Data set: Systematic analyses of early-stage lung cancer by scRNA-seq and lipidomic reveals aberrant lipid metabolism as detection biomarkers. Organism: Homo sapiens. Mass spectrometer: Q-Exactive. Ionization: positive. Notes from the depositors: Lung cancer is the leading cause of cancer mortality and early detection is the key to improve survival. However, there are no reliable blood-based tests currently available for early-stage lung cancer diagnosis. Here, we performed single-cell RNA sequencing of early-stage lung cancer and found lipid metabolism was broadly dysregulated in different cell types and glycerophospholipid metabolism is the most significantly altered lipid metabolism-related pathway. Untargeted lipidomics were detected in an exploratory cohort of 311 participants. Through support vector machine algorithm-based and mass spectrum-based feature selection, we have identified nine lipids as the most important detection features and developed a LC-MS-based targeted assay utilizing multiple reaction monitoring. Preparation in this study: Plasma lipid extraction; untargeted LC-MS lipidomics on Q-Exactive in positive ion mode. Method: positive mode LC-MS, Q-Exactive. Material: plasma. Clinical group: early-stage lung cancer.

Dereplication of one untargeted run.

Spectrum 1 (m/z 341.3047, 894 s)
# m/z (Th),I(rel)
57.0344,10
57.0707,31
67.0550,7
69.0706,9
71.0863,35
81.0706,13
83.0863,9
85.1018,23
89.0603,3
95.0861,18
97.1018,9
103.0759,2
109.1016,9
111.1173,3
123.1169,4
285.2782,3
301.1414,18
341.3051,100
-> Ion formula C21H41O3+; adduct and structure open. Likely class: Glycerolipids. May be an in-source fragment.
Annotated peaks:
- 341.3051 = C21H41O3+ precursor
- 285.2782 = C18H37O2+
- 123.1169 = C9H15+
- 111.1173 = C8H15+
- 109.1016 = C8H13+
- 103.0759 = C5H11O2+
- 97.1018 = C7H13+
- 95.0861 = C7H11+
- 85.1018 = C6H13+
- 83.0863 = C6H11+
- 81.0706 = C6H9+
- 71.0863 = C5H11+
- 69.0706 = C5H9+
- 67.0550 = C5H7+
- 57.0707 = C4H9+
- 57.0344 = C3H5O+

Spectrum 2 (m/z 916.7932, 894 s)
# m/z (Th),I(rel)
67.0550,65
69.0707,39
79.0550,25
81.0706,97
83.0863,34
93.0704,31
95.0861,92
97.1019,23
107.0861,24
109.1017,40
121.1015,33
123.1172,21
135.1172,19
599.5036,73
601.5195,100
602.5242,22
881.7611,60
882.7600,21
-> Ion formula C57H106NO7+; adduct and structure open. Likely class: Glycerolipids.
Annotated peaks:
- 882.7600 = C56H100NO6+
- 881.7611 = C57H101O6+
- 601.5195 = C39H69O4+
- 599.5036 = C39H67O4+
- 135.1172 = C10H15+
- 123.1172 = C9H15+
- 121.1015 = C9H13+
- 109.1017 = C8H13+
- 107.0861 = C8H11+
- 97.1019 = C7H13+
- 95.0861 = C7H11+
- 93.0704 = C7H9+
- 83.0863 = C6H11+
- 81.0706 = C6H9+
- 79.0550 = C6H7+
- 69.0707 = C5H9+
- 67.0550 = C5H7+

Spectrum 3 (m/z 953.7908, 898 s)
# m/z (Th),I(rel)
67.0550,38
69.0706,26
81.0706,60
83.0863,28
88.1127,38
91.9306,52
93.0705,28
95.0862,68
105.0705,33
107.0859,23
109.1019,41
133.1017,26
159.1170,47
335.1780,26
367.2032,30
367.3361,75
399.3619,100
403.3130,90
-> Ion formula C59H105N2O7+; adduct and structure open. This ion alone may not settle the call.
Annotated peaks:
- 403.3130 = C28H39N2+
- 367.2032 = C22H27N2O3+
- 335.1780 = C21H23N2O2+
- 159.1170 = C12H15+
- 133.1017 = C10H13+
- 109.1019 = C8H13+
- 107.0859 = C8H11+
- 105.0705 = C8H9+
- 95.0862 = C7H11+
- 93.0705 = C7H9+
- 88.1127 = C5H14N+
- 83.0863 = C6H11+
- 81.0706 = C6H9+
- 69.0706 = C5H9+
- 67.0550 = C5H7+

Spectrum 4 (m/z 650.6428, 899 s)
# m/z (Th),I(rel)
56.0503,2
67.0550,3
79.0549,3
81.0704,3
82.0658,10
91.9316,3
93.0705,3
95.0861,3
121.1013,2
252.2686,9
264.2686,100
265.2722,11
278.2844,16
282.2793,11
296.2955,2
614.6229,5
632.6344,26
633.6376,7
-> ceramide; Cer 18:1;O2/24:0; C42H83NO3; [M+H]+.
Annotated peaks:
- 632.6344 = C42H82NO2+
- 614.6229 = C42H80NO+
- 282.2793 = C18H36NO+
- 278.2844 = C19H36N+
- 264.2686 = C18H34N+
- 252.2686 = C17H34N+
- 82.0658 = C5H8N+

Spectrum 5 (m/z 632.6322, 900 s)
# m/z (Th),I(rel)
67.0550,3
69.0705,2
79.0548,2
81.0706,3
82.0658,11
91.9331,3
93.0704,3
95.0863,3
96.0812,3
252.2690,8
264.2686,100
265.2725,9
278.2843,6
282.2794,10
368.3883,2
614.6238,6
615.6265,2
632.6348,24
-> Ion formula C42H82NO2+; adduct and structure open. Likely class: Sphingolipids.
Annotated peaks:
- 632.6348 = C42H82NO2+ precursor
- 614.6238 = C42H80NO+
- 282.2794 = C18H36NO+
- 278.2843 = C19H36N+
- 264.2686 = C18H34N+
- 252.2690 = C17H34N+
- 82.0658 = C5H8N+

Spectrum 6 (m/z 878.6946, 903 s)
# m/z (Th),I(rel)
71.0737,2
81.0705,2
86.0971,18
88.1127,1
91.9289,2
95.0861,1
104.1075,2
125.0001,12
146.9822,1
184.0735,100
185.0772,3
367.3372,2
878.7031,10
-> Level 3: PC O-44:5 | C52H96NO7P | [M+H]+.
Annotated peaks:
- 878.7031 = C52H97NO7P+ precursor
- 184.0735 = C5H15NO4P+
- 125.0001 = C2H6O4P+
- 86.0971 = C5H12N+

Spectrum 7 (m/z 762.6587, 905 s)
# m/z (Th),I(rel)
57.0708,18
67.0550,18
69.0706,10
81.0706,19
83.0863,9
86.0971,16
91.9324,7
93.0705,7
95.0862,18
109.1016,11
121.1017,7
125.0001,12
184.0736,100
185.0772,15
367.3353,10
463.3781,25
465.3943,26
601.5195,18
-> Precursor ion composition C47H88NO6+; no structure assigned.
Annotated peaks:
- 601.5195 = C39H69O4+
- 465.3943 = C29H53O4+
- 463.3781 = C29H51O4+
- 367.3353 = C27H43+
- 121.1017 = C9H13+
- 109.1016 = C8H13+
- 95.0862 = C7H11+
- 93.0705 = C7H9+
- 86.0971 = C5H12N+
- 83.0863 = C6H11+
- 81.0706 = C6H9+
- 69.0706 = C5H9+
- 67.0550 = C5H7+
- 57.0708 = C4H9+

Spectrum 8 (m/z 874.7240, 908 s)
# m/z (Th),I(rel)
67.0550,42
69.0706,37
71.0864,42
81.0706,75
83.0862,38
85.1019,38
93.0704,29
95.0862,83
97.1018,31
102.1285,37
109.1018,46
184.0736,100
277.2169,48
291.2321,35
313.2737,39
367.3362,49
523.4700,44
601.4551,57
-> Fragments are those of a phosphatidylcholine. Mass fits PC 42:0, C50H100NO8P, as [M+H]+. Only the total of carbons and double bonds is known.
Annotated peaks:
- 367.3362 = C27H43+
- 313.2737 = C19H37O3+
- 291.2321 = C19H31O2+
- 277.2169 = C18H29O2+
- 184.0736 = C5H15NO4P+
- 109.1018 = C8H13+
- 102.1285 = C6H16N+
- 97.1018 = C7H13+
- 95.0862 = C7H11+
- 93.0704 = C7H9+
- 85.1019 = C6H13+
- 83.0862 = C6H11+
- 81.0706 = C6H9+
- 71.0864 = C5H11+
- 69.0706 = C5H9+
- 67.0550 = C5H7+

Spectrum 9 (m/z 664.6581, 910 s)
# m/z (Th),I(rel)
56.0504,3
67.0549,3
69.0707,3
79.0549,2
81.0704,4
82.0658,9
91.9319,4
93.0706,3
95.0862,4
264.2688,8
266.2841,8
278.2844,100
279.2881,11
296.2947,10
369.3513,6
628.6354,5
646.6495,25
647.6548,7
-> C43H86NO3+; most likely C43H85NO3 as [M+H]+. No structure assigned.
Annotated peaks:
- 646.6495 = C43H84NO2+
- 296.2947 = C19H38NO+
- 278.2844 = C19H36N+
- 266.2841 = C18H36N+
- 264.2688 = C18H34N+
- 95.0862 = C7H11+
- 82.0658 = C5H8N+
- 81.0704 = C6H9+

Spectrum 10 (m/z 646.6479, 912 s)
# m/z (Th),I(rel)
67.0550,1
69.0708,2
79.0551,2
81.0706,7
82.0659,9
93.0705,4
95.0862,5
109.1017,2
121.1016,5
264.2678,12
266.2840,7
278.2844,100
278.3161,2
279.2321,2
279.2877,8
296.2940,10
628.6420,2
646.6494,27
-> C43H84NO2+; most likely C43H85NO3 as [M+H-H2O]+. No structure assigned. Likely class: Sphingolipids.
Annotated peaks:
- 646.6494 = C43H84NO2+ precursor
- 296.2940 = C19H38NO+
- 278.2844 = C19H36N+
- 266.2840 = C18H36N+
- 264.2678 = C18H34N+
- 121.1016 = C9H13+
- 95.0862 = C7H11+
- 93.0705 = C7H9+
- 82.0659 = C5H8N+
- 81.0706 = C6H9+

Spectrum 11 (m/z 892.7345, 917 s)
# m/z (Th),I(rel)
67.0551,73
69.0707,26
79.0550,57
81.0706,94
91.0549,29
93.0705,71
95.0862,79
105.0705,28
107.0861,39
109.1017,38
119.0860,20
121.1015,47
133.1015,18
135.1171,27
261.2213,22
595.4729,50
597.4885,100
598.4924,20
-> Ion formula C57H98NO6+; adduct and structure open. Likely class: Glycerolipids.
Annotated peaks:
- 597.4885 = C39H65O4+
- 595.4729 = C39H63O4+
- 261.2213 = C18H29O+
- 135.1171 = C10H15+
- 133.1015 = C10H13+
- 121.1015 = C9H13+
- 119.0860 = C9H11+
- 109.1017 = C8H13+
- 107.0861 = C8H11+
- 105.0705 = C8H9+
- 95.0862 = C7H11+
- 93.0705 = C7H9+
- 91.0549 = C7H7+
- 81.0706 = C6H9+
- 79.0550 = C6H7+
- 69.0707 = C5H9+
- 67.0551 = C5H7+

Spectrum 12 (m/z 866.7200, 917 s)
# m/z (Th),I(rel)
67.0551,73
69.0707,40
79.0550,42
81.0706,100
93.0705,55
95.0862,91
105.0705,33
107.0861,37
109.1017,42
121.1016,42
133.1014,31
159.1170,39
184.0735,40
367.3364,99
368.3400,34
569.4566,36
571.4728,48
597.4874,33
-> Formula only (level 4): ion C55H96NO6+; adduct uncertain.
Annotated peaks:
- 597.4874 = C39H65O4+
- 571.4728 = C37H63O4+
- 569.4566 = C37H61O4+
- 367.3364 = C27H43+
- 159.1170 = C12H15+
- 133.1014 = C10H13+
- 121.1016 = C9H13+
- 109.1017 = C8H13+
- 107.0861 = C8H11+
- 105.0705 = C8H9+
- 95.0862 = C7H11+
- 93.0705 = C7H9+
- 81.0706 = C6H9+
- 79.0550 = C6H7+
- 69.0707 = C5H9+
- 67.0551 = C5H7+
